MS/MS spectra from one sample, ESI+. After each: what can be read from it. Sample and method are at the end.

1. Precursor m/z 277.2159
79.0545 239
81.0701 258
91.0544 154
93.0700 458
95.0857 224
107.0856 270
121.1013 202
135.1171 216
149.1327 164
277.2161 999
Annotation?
Ion formula C18H29O2+; adduct and structure open. (p = 1.00). Retention 11.4 min.
Peak formulas, by exact mass: m/z 79.0545 C6H7+; m/z 81.0701 C6H9+; m/z 91.0544 C7H7+; m/z 93.0700 C7H9+; m/z 95.0857 C7H11+; m/z 107.0856 C8H11+; m/z 121.1013 C9H13+; m/z 135.1171 C10H15+; m/z 149.1327 C11H17+; m/z 277.2161 precursor

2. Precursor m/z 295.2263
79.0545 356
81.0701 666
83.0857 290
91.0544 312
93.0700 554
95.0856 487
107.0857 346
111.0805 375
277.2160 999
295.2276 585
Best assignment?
Ion formula C18H31O3+; adduct and structure open. (p = 1.00). Retention 11.4 min.
Peak formulas, by exact mass: m/z 79.0545 C6H7+; m/z 81.0701 C6H9+; m/z 83.0857 C6H11+; m/z 91.0544 C7H7+; m/z 93.0700 C7H9+; m/z 95.0856 C7H11+; m/z 107.0857 C8H11+; m/z 111.0805 C7H11O+; m/z 277.2160 C18H29O2+ (loss of H2O); m/z 295.2276 precursor

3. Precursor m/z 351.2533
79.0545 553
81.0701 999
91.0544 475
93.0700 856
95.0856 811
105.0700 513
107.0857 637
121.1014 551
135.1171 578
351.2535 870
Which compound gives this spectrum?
Precursor ion composition C21H35O4+; no structure assigned. Retention 11.5 min.
Peak formulas, by exact mass: m/z 79.0545 C6H7+; m/z 81.0701 C6H9+; m/z 91.0544 C7H7+; m/z 93.0700 C7H9+; m/z 95.0856 C7H11+; m/z 105.0700 C8H9+; m/z 107.0857 C8H11+; m/z 121.1014 C9H13+; m/z 135.1171 C10H15+; m/z 351.2535 precursor

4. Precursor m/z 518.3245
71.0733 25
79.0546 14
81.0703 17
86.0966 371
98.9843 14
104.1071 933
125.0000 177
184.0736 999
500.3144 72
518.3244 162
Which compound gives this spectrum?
Lipid: LPC 18:3 (C26H48NO7P, [M+H]+). Retention 11.6 min.
Peak formulas, by exact mass: m/z 86.0966 C5H12N+; m/z 104.1071 C5H14NO+; m/z 125.0000 C2H6O4P+; m/z 184.0736 C5H15NO4P+; m/z 500.3144 C26H47NO6P+ (loss of H2O); m/z 518.3244 precursor

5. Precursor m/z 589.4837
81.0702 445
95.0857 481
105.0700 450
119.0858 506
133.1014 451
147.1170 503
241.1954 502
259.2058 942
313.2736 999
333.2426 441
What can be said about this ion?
Likely formula C37H64O5 ([M+H]+, ion C37H65O5+). Class: Glycerolipids. (p = 0.92). Retention 11.6 min.
Peak formulas, by exact mass: m/z 81.0702 C6H9+; m/z 95.0857 C7H11+; m/z 105.0700 C8H9+; m/z 119.0858 C9H11+; m/z 133.1014 C10H13+; m/z 147.1170 C11H15+; m/z 241.1954 C18H25+; m/z 259.2058 C18H27O+; m/z 313.2736 C19H37O3+; m/z 333.2426 C21H33O3+

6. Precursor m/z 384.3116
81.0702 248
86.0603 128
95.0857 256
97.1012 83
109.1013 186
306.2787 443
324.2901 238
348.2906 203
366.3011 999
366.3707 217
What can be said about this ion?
Ion formula C22H42NO4+; adduct and structure open. (p = 1.00). Retention 11.7 min.
Peak formulas, by exact mass: m/z 81.0702 C6H9+; m/z 86.0603 C4H8NO+; m/z 95.0857 C7H11+; m/z 97.1012 C7H13+; m/z 109.1013 C8H13+; m/z 306.2787 C20H36NO+ (loss of C2H6O3); m/z 324.2901 C20H38NO2+ (loss of C2H4O2); m/z 348.2906 C22H38NO2+ (loss of 2 H2O); m/z 366.3011 C22H40NO3+ (loss of H2O)

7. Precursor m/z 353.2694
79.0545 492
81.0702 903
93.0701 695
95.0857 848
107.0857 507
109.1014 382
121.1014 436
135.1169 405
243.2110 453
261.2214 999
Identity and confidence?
[M+H]+ of MG 18:3, C21H36O4. (p = 0.92). Retention 11.7 min.
Peak formulas, by exact mass: m/z 79.0545 C6H7+; m/z 81.0702 C6H9+; m/z 93.0701 C7H9+; m/z 95.0857 C7H11+; m/z 107.0857 C8H11+; m/z 109.1014 C8H13+; m/z 121.1014 C9H13+; m/z 135.1169 C10H15+; m/z 243.2110 C18H27+; m/z 261.2214 C18H29O+ (loss of C3H8O3)

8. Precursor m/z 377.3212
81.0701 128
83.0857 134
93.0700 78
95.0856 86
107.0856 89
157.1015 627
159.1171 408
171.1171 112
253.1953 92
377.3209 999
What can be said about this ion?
Ion formula C28H41+; adduct and structure open. (p = 0.99). Retention 11.8 min.
Candidates for C28H44O2 [M+H-2H2O]+, with the chance of each: CC1=C(C=CC2=CCCC3(C)C2CCC3C(C)C=CC(C)C(C)C)CC(O)CC1O, p=0.06; CC(C)C(C)C=CC(C)C1CCC2C3=C(CCC21C)C1(C)CCC(O)CC1(O)C=C3 (in silico), p=0.05; not listed, p=0.89
Peak formulas, by exact mass: m/z 81.0701 C6H9+; m/z 83.0857 C6H11+; m/z 93.0700 C7H9+; m/z 95.0856 C7H11+; m/z 107.0856 C8H11+; m/z 157.1015 C12H13+; m/z 159.1171 C12H15+; m/z 171.1171 C13H15+; m/z 253.1953 C19H25+; m/z 377.3209 precursor

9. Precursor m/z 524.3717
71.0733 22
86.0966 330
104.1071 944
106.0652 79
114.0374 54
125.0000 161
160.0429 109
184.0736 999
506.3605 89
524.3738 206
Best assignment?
lysophosphatidylcholine; LPC 18:0; C26H54NO7P; [M+H]+. Retention 11.8 min.
Peak formulas, by exact mass: m/z 86.0966 C5H12N+; m/z 104.1071 C5H14NO+; m/z 106.0652 C7H8N+; m/z 125.0000 C2H6O4P+; m/z 184.0736 C5H15NO4P+; m/z 506.3605 C26H53NO6P+ (loss of H2O); m/z 524.3738 precursor

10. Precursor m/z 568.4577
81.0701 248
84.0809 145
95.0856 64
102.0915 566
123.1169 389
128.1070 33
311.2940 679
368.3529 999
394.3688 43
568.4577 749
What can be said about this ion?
Ion formula C33H62NO6+; adduct and structure open. (p = 0.99). Retention 12.0 min.
Peak formulas, by exact mass: m/z 81.0701 C6H9+; m/z 84.0809 C5H10N+; m/z 95.0856 C7H11+; m/z 102.0915 C5H12NO+; m/z 123.1169 C9H15+; m/z 311.2940 C20H39O2+; m/z 368.3529 C23H46NO2+; m/z 394.3688 C25H48NO2+; m/z 568.4577 precursor

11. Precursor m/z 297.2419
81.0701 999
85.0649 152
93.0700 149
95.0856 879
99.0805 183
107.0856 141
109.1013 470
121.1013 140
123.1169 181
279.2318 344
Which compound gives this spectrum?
Ion formula C18H33O3+; adduct and structure open. (p = 1.00). Retention 12.0 min.
Peak formulas, by exact mass: m/z 81.0701 C6H9+; m/z 85.0649 C5H9O+; m/z 93.0700 C7H9+; m/z 95.0856 C7H11+; m/z 99.0805 C6H11O+; m/z 107.0856 C8H11+; m/z 109.1013 C8H13+; m/z 121.1013 C9H13+; m/z 123.1169 C9H15+; m/z 279.2318 C18H31O2+ (loss of H2O)

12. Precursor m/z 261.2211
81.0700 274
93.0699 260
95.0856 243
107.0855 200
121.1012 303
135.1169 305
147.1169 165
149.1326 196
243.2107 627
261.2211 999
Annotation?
Ion formula C18H29O+; adduct and structure open. (p = 1.00). Retention 12.0 min.
Peak formulas, by exact mass: m/z 81.0700 C6H9+; m/z 93.0699 C7H9+; m/z 95.0856 C7H11+; m/z 107.0855 C8H11+; m/z 121.1012 C9H13+; m/z 135.1169 C10H15+; m/z 147.1169 C11H15+; m/z 149.1326 C11H17+; m/z 243.2107 C18H27+ (loss of H2O); m/z 261.2211 precursor

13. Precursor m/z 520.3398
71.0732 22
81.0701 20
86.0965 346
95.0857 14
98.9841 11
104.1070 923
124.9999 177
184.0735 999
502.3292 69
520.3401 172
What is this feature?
lysophosphatidylcholine; LPC 18:2; C26H50NO7P; [M+H]+. Retention 12.1 min.
Peak formulas, by exact mass: m/z 86.0965 C5H12N+; m/z 104.1070 C5H14NO+; m/z 124.9999 C2H6O4P+; m/z 184.0735 C5H15NO4P+; m/z 502.3292 C26H49NO6P+ (loss of H2O); m/z 520.3401 precursor

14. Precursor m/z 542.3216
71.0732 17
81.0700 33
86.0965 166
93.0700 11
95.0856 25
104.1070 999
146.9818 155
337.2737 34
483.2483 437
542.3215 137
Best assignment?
Likely formula C26H50NO7P ([M+Na]+, ion C26H50NNaO7P+). (p = 0.99). Retention 12.1 min.
Peak formulas, by exact mass: m/z 86.0965 C5H12N+; m/z 104.1070 C5H14NO+; m/z 146.9818 C2H5NaO4P+; m/z 483.2483 C23H41NaO7P+ (loss of C3H9N); m/z 542.3215 precursor

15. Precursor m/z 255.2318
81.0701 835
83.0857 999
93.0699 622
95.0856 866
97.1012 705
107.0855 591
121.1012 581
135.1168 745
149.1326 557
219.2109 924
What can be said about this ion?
Ion formula C16H31O2+; adduct and structure open. (p = 1.00). Retention 12.2 min.
Peak formulas, by exact mass: m/z 81.0701 C6H9+; m/z 83.0857 C6H11+; m/z 93.0699 C7H9+; m/z 95.0856 C7H11+; m/z 97.1012 C7H13+; m/z 107.0855 C8H11+; m/z 121.1012 C9H13+; m/z 135.1168 C10H15+; m/z 219.2109 C16H27+ (loss of 2 H2O)

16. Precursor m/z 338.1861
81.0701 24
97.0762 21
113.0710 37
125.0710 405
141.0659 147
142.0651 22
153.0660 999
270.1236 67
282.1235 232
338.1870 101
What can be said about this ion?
Likely formula C20H23N3O2 ([M+H]+, ion C20H24N3O2+). (p = 0.79). Retention 12.2 min.
Candidates for C20H23N3O2 [M+H]+, with the chance of each: Astepyrazinol A, COc1nc(C)c(=O)[nH]c1Cc1c[nH]c2c(CC=C(C)C)cccc12, p=0.50; not listed, p=0.50
Peak formulas, by exact mass: m/z 125.0710 C6H9N2O+; m/z 141.0659 C6H9N2O2+; m/z 153.0660 C7H9N2O2+; m/z 270.1236 C15H16N3O2+ (loss of C5H8); m/z 282.1235 C16H16N3O2+ (loss of C4H8); m/z 338.1870 precursor

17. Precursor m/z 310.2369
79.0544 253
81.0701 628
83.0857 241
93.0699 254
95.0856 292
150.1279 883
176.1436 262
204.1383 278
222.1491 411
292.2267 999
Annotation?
Likely formula C18H31NO3 ([M+H]+, ion C18H32NO3+). (p = 0.84). Retention 12.2 min.
Candidates for C18H31NO3 [M+H]+, with the chance of each: 8-(3-hydroxyimino-2-pentylcyclopenten-1-yl)octanoic acid, CCCCCC1=C(CCCCCCCC(=O)O)CCC1=NO, p=0.31; not listed, p=0.69
Peak formulas, by exact mass: m/z 79.0544 C6H7+; m/z 81.0701 C6H9+; m/z 83.0857 C6H11+; m/z 93.0699 C7H9+; m/z 95.0856 C7H11+; m/z 150.1279 C10H16N+; m/z 176.1436 C12H18N+; m/z 222.1491 C13H20NO2+ (loss of C5H12O); m/z 292.2267 C18H30NO2+ (loss of H2O)

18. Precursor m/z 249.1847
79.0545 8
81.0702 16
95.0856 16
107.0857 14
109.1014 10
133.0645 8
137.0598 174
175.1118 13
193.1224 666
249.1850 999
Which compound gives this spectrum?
Ion formula C16H25O2+; adduct and structure open. (p = 1.00). Retention 12.3 min.
Peak formulas, by exact mass: m/z 137.0598 C8H9O2+; m/z 193.1224 C12H17O2+ (loss of C4H8); m/z 249.1850 precursor

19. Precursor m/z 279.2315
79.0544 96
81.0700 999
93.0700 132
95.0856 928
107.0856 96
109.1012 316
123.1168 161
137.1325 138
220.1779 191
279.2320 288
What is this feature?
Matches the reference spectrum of FA 18:3: C18H30O2, ion [M+H]+. Retention 12.3 min.
Peak formulas, by exact mass: m/z 79.0544 C6H7+; m/z 81.0700 C6H9+; m/z 93.0700 C7H9+; m/z 95.0856 C7H11+; m/z 107.0856 C8H11+; m/z 109.1012 C8H13+; m/z 123.1168 C9H15+; m/z 137.1325 C10H17+; m/z 279.2320 precursor

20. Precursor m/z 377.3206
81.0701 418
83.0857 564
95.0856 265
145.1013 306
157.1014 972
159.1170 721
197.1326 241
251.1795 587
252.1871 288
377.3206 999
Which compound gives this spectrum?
Ion formula C28H41+; adduct and structure open. Class: Steroids and steroid derivatives. (p = 0.94). Retention 12.3 min.
Candidates, with the chance of each: CC(C)C(C)C=CC(C)C1CCC2C3=CC=C4C=CCCC4(C)C3=CCC21C as [M+H]+, p=0.10; 1alpha-hydroxyvitamin D2, C=C1C(=CC=C2CCCC3(C)C2CCC3C(C)C=CC(C)C(C)C)CC(O)CC1O as [M+H-2H2O]+, p=0.03; not listed, p=0.87
Peak formulas, by exact mass: m/z 81.0701 C6H9+; m/z 83.0857 C6H11+; m/z 95.0856 C7H11+; m/z 145.1013 C11H13+; m/z 157.1014 C12H13+; m/z 159.1170 C12H15+; m/z 197.1326 C15H17+; m/z 251.1795 C19H23+; m/z 252.1871 C19H24+•; m/z 377.3206 precursor

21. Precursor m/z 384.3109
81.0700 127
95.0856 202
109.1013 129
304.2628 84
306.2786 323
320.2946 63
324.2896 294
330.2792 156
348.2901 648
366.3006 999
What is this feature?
Ion formula C22H42NO4+; adduct and structure open. (p = 1.00). Retention 12.4 min.
Peak formulas, by exact mass: m/z 81.0700 C6H9+; m/z 95.0856 C7H11+; m/z 109.1013 C8H13+; m/z 304.2628 C20H34NO+ (loss of C2H8O3); m/z 306.2786 C20H36NO+ (loss of C2H6O3); m/z 320.2946 C21H38NO+ (loss of CH2O2 + H2O); m/z 324.2896 C20H38NO2+ (loss of C2H4O2); m/z 330.2792 C22H36NO+ (loss of 3 H2O); m/z 348.2901 C22H38NO2+ (loss of 2 H2O); m/z 366.3006 C22H40NO3+ (loss of H2O)

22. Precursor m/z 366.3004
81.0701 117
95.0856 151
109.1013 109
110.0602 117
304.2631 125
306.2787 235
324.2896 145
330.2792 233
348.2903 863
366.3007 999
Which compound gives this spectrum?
Ion formula C22H40NO3+; adduct and structure open. (p = 0.99) Co-elutes with scan 21, which gives this ion as a fragment: possibly formed in the source. Retention 12.4 min.
Peak formulas, by exact mass: m/z 81.0701 C6H9+; m/z 95.0856 C7H11+; m/z 109.1013 C8H13+; m/z 110.0602 C6H8NO+; m/z 304.2631 C20H34NO+ (loss of C2H6O2); m/z 306.2787 C20H36NO+ (loss of C2H4O2); m/z 324.2896 C20H38NO2+ (loss of C2H2O); m/z 330.2792 C22H36NO+ (loss of 2 H2O); m/z 348.2903 C22H38NO2+ (loss of H2O); m/z 366.3007 precursor

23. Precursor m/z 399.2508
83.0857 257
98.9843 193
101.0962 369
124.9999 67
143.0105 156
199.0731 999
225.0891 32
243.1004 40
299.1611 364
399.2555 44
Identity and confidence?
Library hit: Tri(butoxyethyl)phosphate; C18H39O7P; [M+H]+; CCCCOCCOP(=O)(OCCOCCCC)OCCOCCCC. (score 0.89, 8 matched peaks). Retention 12.4 min.
Peak formulas, by exact mass: m/z 83.0857 C6H11+; m/z 98.9843 H4O4P+; m/z 101.0962 C6H13O+ (*CCOCCCC); m/z 124.9999 C2H6O4P+; m/z 143.0105 C2H8O5P+; m/z 199.0731 C6H16O5P+; m/z 225.0891 C8H18O5P+; m/z 299.1611 C12H28O6P+ (*OP(=O)(OCCOCCCC)OCCOCCCC); m/z 399.2555 precursor

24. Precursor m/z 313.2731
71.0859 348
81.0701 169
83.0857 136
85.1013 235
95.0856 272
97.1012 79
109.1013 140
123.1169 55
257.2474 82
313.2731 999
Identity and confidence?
Ion formula C19H37O3+; adduct and structure open. (p = 1.00). Retention 12.5 min.
Peak formulas, by exact mass: m/z 71.0859 C5H11+; m/z 81.0701 C6H9+; m/z 83.0857 C6H11+; m/z 85.1013 C6H13+; m/z 95.0856 C7H11+; m/z 97.1012 C7H13+; m/z 109.1013 C8H13+; m/z 123.1169 C9H15+; m/z 257.2474 C16H33O2+ (loss of C3H4O); m/z 313.2731 precursor

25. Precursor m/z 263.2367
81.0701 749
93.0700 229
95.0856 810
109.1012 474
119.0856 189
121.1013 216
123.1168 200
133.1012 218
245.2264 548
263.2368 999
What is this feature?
Ion formula C18H31O+; adduct and structure open. Class: Fatty Acyls. (p = 1.00). Retention 12.5 min.
Peak formulas, by exact mass: m/z 81.0701 C6H9+; m/z 93.0700 C7H9+; m/z 95.0856 C7H11+; m/z 109.1012 C8H13+; m/z 119.0856 C9H11+; m/z 121.1013 C9H13+; m/z 123.1168 C9H15+; m/z 133.1012 C10H13+; m/z 245.2264 C18H29+ (loss of H2O); m/z 263.2368 precursor

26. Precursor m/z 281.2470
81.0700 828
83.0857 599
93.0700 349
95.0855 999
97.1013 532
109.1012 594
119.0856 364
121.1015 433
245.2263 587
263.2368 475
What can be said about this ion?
Ion formula C18H33O2+; adduct and structure open. Class: Fatty Acyls. (p = 1.00). Retention 12.5 min.
Peak formulas, by exact mass: m/z 81.0700 C6H9+; m/z 83.0857 C6H11+; m/z 93.0700 C7H9+; m/z 95.0855 C7H11+; m/z 97.1013 C7H13+; m/z 109.1012 C8H13+; m/z 119.0856 C9H11+; m/z 121.1015 C9H13+; m/z 245.2263 C18H29+ (loss of 2 H2O); m/z 263.2368 C18H31O+ (loss of H2O)

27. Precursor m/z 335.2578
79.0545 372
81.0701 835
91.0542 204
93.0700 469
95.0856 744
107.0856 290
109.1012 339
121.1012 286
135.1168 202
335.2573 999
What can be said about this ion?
Ion formula C21H35O3+; adduct and structure open. (p = 1.00). Retention 12.5 min.
Peak formulas, by exact mass: m/z 79.0545 C6H7+; m/z 81.0701 C6H9+; m/z 91.0542 C7H7+; m/z 93.0700 C7H9+; m/z 95.0856 C7H11+; m/z 107.0856 C8H11+; m/z 109.1012 C8H13+; m/z 121.1012 C9H13+; m/z 135.1168 C10H15+; m/z 335.2573 precursor

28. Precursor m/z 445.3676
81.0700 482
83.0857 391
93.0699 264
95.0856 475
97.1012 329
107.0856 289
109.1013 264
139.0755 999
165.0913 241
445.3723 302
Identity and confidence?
Ion formula C29H49O3+; adduct and structure open. (p = 0.98). Retention 12.6 min.
Peak formulas, by exact mass: m/z 81.0700 C6H9+; m/z 83.0857 C6H11+; m/z 93.0699 C7H9+; m/z 95.0856 C7H11+; m/z 97.1012 C7H13+; m/z 107.0856 C8H11+; m/z 109.1013 C8H13+; m/z 139.0755 C8H11O2+; m/z 165.0913 C10H13O2+; m/z 445.3723 precursor

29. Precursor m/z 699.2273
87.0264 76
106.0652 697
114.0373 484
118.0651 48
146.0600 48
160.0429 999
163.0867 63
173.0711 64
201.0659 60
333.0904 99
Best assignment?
Ion formula C32H39N6O8S2+; adduct and structure open. (p = 1.00). Retention 12.6 min.
Peak formulas, by exact mass: m/z 87.0264 C4H7S+; m/z 106.0652 C7H8N+; m/z 114.0373 C5H8NS+; m/z 118.0651 C8H8N+; m/z 146.0600 C9H8NO+; m/z 160.0429 C6H10NO2S+; m/z 163.0867 C9H11N2O+; m/z 173.0711 C10H9N2O+

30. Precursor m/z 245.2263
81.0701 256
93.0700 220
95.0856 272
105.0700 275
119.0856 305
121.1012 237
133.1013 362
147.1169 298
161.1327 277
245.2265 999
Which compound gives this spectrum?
Ion formula C18H29+; adduct and structure open. (p = 1.00). Retention 12.6 min.
Peak formulas, by exact mass: m/z 81.0701 C6H9+; m/z 93.0700 C7H9+; m/z 95.0856 C7H11+; m/z 105.0700 C8H9+; m/z 119.0856 C9H11+; m/z 121.1012 C9H13+; m/z 133.1013 C10H13+; m/z 147.1169 C11H15+ (loss of C7H14); m/z 161.1327 C12H17+ (loss of C6H12); m/z 245.2265 precursor

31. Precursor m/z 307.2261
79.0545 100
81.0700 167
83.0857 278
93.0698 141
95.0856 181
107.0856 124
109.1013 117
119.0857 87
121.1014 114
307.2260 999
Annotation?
Ion formula C19H31O3+; adduct and structure open. (p = 1.00). Retention 12.7 min.
Peak formulas, by exact mass: m/z 79.0545 C6H7+; m/z 81.0700 C6H9+; m/z 83.0857 C6H11+; m/z 93.0698 C7H9+; m/z 95.0856 C7H11+; m/z 107.0856 C8H11+; m/z 109.1013 C8H13+; m/z 119.0857 C9H11+; m/z 121.1014 C9H13+; m/z 307.2260 precursor

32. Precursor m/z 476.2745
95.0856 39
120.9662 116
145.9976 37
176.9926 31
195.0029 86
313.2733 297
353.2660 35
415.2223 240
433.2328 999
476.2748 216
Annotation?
LPE 16:0, C21H44NO7P, [M+Na]+ (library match). Branching and the place of the chain on the backbone are not determined. Retention 12.8 min.
Peak formulas, by exact mass: m/z 95.0856 C7H11+; m/z 145.9976 C2H6NNaO3P+; m/z 176.9926 C3H7NaO5P+; m/z 195.0029 C3H9NaO6P+; m/z 313.2733 C19H37O3+; m/z 353.2660 C19H38NaO4+; m/z 415.2223 C19H37NaO6P+ (loss of C2H7NO); m/z 433.2328 C19H39NaO7P+ (loss of C2H5N); m/z 476.2748 precursor

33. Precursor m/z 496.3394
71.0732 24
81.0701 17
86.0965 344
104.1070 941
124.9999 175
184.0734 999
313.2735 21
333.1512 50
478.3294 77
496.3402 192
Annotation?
[M+H]+ of LPC 16:0, C24H50NO7P (rule-based lipid annotation). Retention 12.8 min.
Peak formulas, by exact mass: m/z 86.0965 C5H12N+; m/z 104.1070 C5H14NO+; m/z 124.9999 C2H6O4P+; m/z 184.0734 C5H15NO4P+; m/z 478.3294 C24H49NO6P+ (loss of H2O); m/z 496.3402 precursor

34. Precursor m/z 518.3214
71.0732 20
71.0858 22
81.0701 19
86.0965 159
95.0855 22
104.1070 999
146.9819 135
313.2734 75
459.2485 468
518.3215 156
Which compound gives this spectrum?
LPC 16:0, C24H50NO7P, [M+Na]+ (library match). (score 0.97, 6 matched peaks). Retention 12.8 min.
Peak formulas, by exact mass: m/z 81.0701 C6H9+; m/z 86.0965 C5H12N+; m/z 95.0855 C7H11+; m/z 104.1070 C5H14NO+; m/z 146.9819 C2H5NaO4P+; m/z 313.2734 C19H37O3+; m/z 459.2485 C21H41NaO7P+ (loss of C3H9N); m/z 518.3215 precursor

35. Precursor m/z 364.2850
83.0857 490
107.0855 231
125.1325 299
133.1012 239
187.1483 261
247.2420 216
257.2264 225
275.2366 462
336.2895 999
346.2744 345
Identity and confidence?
Ion formula C22H38NO3+; adduct and structure open. (p = 0.99). Retention 12.8 min.
Peak formulas, by exact mass: m/z 83.0857 C6H11+; m/z 107.0855 C8H11+; m/z 125.1325 C9H17+; m/z 133.1012 C10H13+; m/z 187.1483 C14H19+; m/z 247.2420 C18H31+; m/z 257.2264 C19H29+; m/z 275.2366 C19H31O+ (loss of C3H7NO2); m/z 336.2895 C21H38NO2+ (loss of CO); m/z 346.2744 C22H36NO2+ (loss of H2O)

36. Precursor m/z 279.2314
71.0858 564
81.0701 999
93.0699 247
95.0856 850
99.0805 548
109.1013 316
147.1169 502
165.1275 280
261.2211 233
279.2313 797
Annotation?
Ion formula C18H31O2+; adduct and structure open. Class: Fatty Acyls. (p = 1.00). Retention 12.9 min.
Peak formulas, by exact mass: m/z 71.0858 C5H11+; m/z 81.0701 C6H9+; m/z 93.0699 C7H9+; m/z 95.0856 C7H11+; m/z 99.0805 C6H11O+; m/z 109.1013 C8H13+; m/z 147.1169 C11H15+; m/z 165.1275 C11H17O+; m/z 261.2211 C18H29O+ (loss of H2O); m/z 279.2313 precursor

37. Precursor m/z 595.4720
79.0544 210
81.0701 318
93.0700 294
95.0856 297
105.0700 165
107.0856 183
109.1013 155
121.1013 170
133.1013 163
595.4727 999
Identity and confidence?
Ion formula C39H63O4+; adduct and structure open. Class: Glycerolipids. (p = 1.00). Retention 12.9 min.
Peak formulas, by exact mass: m/z 79.0544 C6H7+; m/z 81.0701 C6H9+; m/z 93.0700 C7H9+; m/z 95.0856 C7H11+; m/z 105.0700 C8H9+; m/z 107.0856 C8H11+; m/z 109.1013 C8H13+; m/z 121.1013 C9H13+; m/z 133.1013 C10H13+; m/z 595.4727 precursor

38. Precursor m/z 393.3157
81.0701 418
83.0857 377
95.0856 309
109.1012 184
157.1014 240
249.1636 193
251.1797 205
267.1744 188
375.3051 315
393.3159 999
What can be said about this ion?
Ion formula C28H41O+; adduct and structure open. (p = 0.99). Retention 13.0 min.
Peak formulas, by exact mass: m/z 81.0701 C6H9+; m/z 83.0857 C6H11+; m/z 95.0856 C7H11+; m/z 109.1012 C8H13+; m/z 157.1014 C12H13+; m/z 249.1636 C19H21+; m/z 251.1797 C19H23+; m/z 267.1744 C19H23O+; m/z 375.3051 C28H39+ (loss of H2O); m/z 393.3159 precursor

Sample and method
Species: Penicillium
Mass spectrometer: Q Exactive
Method: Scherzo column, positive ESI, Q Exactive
Extract: methanol-water (1:1)
Material: fungal Mycelia
Time: 1 week
Data set: Tomato Endophyte Positive Mode
